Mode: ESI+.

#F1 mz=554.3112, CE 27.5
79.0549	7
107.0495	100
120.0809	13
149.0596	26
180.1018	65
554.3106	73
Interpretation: The ion is C32H44NO7+. Class: Prenol lipids.
Peaks:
  m/z 79.0549 C6H7+
  m/z 107.0495 C7H7O+
  m/z 120.0809 C8H10N+
  m/z 149.0596 C9H9O2+
  m/z 180.1018 C10H14NO2+
  m/z 554.3106 C32H44NO7+ precursor

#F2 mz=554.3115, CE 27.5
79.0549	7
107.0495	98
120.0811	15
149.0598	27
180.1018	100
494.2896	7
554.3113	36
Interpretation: Likely formula C32H43NO7 ([M+H]+, ion C32H44NO7+). Class: Prenol lipids.
Peaks:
  m/z 79.0549 C6H7+
  m/z 107.0495 C7H7O+
  m/z 120.0811 C8H10N+
  m/z 149.0598 C9H9O2+
  m/z 180.1018 C10H14NO2+
  m/z 494.2896 C30H40NO5+ loss of C2H4O2
  m/z 554.3113 C32H44NO7+ precursor

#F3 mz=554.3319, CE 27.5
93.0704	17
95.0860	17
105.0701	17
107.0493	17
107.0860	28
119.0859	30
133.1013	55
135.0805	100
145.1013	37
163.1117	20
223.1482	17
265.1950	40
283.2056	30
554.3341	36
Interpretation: Likely formula C29H44O9 ([M+NH4]+, ion C29H48NO9+).
Peaks:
  m/z 93.0704 C7H9+
  m/z 95.0860 C7H11+
  m/z 105.0701 C8H9+
  m/z 107.0493 C7H7O+
  m/z 107.0860 C8H11+
  m/z 119.0859 C9H11+
  m/z 133.1013 C10H13+
  m/z 135.0805 C9H11O+
  m/z 145.1013 C11H13+
  m/z 163.1117 C11H15O+
  m/z 223.1482 C17H19+
  m/z 265.1950 C20H25+
  m/z 283.2056 C20H27O+
  m/z 554.3341 C29H48NO9+ precursor

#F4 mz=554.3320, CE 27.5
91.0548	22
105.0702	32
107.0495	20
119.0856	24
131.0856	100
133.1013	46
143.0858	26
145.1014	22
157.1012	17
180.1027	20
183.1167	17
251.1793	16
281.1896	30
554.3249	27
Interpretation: Likely formula C29H44O9 ([M+NH4]+, ion C29H48NO9+).
Peaks:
  m/z 91.0548 C7H7+
  m/z 105.0702 C8H9+
  m/z 107.0495 C7H7O+
  m/z 119.0856 C9H11+
  m/z 131.0856 C10H11+
  m/z 133.1013 C10H13+
  m/z 143.0858 C11H11+
  m/z 145.1014 C11H13+
  m/z 157.1012 C12H13+
  m/z 180.1027 C10H14NO2+
  m/z 183.1167 C14H15+
  m/z 251.1793 C19H23+
  m/z 281.1896 C20H25O+

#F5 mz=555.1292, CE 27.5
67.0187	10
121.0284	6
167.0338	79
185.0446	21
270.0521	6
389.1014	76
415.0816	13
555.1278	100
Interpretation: Likely formula C31H22O10 ([M+H]+, ion C31H23O10+). Class: Flavonoids.
Candidates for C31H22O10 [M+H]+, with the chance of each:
  COc1cc(O)c2c(c1)OC(c1ccc(O)c(-c3c(O)cc4oc(-c5ccc(O)cc5)cc(=O)c4c3O)c1)CC2=O (in silico) 0.07
  COc1cc(O)c2c(c1)OC(c1ccc(O)c(-c3c(O)cc(O)c4c(=O)cc(-c5ccc(O)cc5)oc34)c1)CC2=O 0.03
  not listed 0.90
Peaks:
  m/z 67.0187 C4H3O+
  m/z 121.0284 C7H5O2+
  m/z 167.0338 C8H7O4+
  m/z 185.0446 C8H9O5+
  m/z 389.1014 C23H17O6+
  m/z 415.0816 C24H15O7+
  m/z 555.1278 C31H23O10+ precursor

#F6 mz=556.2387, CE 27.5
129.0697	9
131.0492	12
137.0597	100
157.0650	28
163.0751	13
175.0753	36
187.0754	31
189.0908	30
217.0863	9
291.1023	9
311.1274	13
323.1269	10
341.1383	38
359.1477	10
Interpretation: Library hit: COc1cc(C(O)C2COC(c3ccc(OC4OC(CO)C(O)C(O)C4O)c(OC)c3)C2CO)ccc1O; C26H34O12; [M+NH4]+. Stereochemistry is not determined. Compound class: Lignans, neolignans and related compounds > Lignan glycosides.
Peaks:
  m/z 137.0597 C8H9O2+
  m/z 157.0650 C11H9O+
  m/z 163.0751 C10H11O2+
  m/z 175.0753 C11H11O2+
  m/z 187.0754 C12H11O2+
  m/z 189.0908 C12H13O2+
  m/z 217.0863 C13H13O3+
  m/z 291.1023 C19H15O3+

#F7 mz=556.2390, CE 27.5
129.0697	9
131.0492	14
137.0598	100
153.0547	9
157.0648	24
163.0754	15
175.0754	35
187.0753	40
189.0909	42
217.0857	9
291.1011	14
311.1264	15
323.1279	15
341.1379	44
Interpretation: C26H34O12, [M+NH4]+, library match (level 2). SMILES COc1cc(C(O)C2COC(c3ccc(OC4OC(CO)C(O)C(O)C4O)c(OC)c3)C2CO)ccc1O Stereochemistry is not determined.
Peaks:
  m/z 129.0697 C10H9+
  m/z 131.0492 C9H7O+
  m/z 137.0598 C8H9O2+
  m/z 153.0547 C8H9O3+
  m/z 157.0648 C11H9O+
  m/z 163.0754 C10H11O2+
  m/z 175.0754 C11H11O2+
  m/z 187.0753 C12H11O2+
  m/z 189.0909 C12H13O2+
  m/z 217.0857 C13H13O3+
  m/z 291.1011 C19H15O3+

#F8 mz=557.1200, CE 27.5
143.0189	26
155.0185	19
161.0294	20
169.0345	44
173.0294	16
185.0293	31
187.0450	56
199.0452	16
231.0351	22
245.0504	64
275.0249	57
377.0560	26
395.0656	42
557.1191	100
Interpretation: No confident match or formula.

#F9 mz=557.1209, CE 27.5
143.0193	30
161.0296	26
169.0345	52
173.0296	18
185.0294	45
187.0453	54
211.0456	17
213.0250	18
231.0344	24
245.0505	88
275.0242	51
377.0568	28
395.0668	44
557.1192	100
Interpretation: No annotation.

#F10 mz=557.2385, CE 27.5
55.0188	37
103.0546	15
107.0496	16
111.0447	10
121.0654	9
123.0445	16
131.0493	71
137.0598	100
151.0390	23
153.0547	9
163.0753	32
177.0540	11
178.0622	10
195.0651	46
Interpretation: The ion is C30H37O10+.
Peaks:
  m/z 55.0188 C3H3O+
  m/z 103.0546 C8H7+
  m/z 107.0496 C7H7O+
  m/z 111.0447 C6H7O2+
  m/z 121.0654 C8H9O+
  m/z 123.0445 C7H7O2+
  m/z 131.0493 C9H7O+
  m/z 137.0598 C8H9O2+
  m/z 151.0390 C8H7O3+
  m/z 153.0547 C8H9O3+
  m/z 163.0753 C10H11O2+
  m/z 177.0540 C10H9O3+
  m/z 195.0651 C10H11O4+

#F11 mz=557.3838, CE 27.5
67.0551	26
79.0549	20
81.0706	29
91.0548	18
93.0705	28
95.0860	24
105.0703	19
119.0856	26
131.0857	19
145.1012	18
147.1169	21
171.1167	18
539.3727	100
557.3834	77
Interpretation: The ion is C34H53O6+.
Peaks:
  m/z 67.0551 C5H7+
  m/z 79.0549 C6H7+
  m/z 81.0706 C6H9+
  m/z 91.0548 C7H7+
  m/z 93.0705 C7H9+
  m/z 95.0860 C7H11+
  m/z 105.0703 C8H9+
  m/z 119.0856 C9H11+
  m/z 131.0857 C10H11+
  m/z 145.1012 C11H13+
  m/z 147.1169 C11H15+
  m/z 171.1167 C13H15+
  m/z 539.3727 C34H51O5+ loss of H2O
  m/z 557.3834 C34H53O6+ precursor

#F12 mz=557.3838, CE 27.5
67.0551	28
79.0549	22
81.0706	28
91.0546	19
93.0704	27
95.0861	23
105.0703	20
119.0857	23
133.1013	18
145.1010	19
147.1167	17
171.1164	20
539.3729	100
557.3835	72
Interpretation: The ion is C34H53O6+.
Peaks:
  m/z 67.0551 C5H7+
  m/z 79.0549 C6H7+
  m/z 81.0706 C6H9+
  m/z 91.0546 C7H7+
  m/z 93.0704 C7H9+
  m/z 95.0861 C7H11+
  m/z 105.0703 C8H9+
  m/z 119.0857 C9H11+
  m/z 133.1013 C10H13+
  m/z 145.1010 C11H13+
  m/z 147.1167 C11H15+
  m/z 171.1164 C13H15+
  m/z 539.3729 C34H51O5+ loss of H2O
  m/z 557.3835 C34H53O6+ precursor

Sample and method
Organism listed for the study: Taxus wallichiana var. chinensis
Instrument: Q Exactive
Study: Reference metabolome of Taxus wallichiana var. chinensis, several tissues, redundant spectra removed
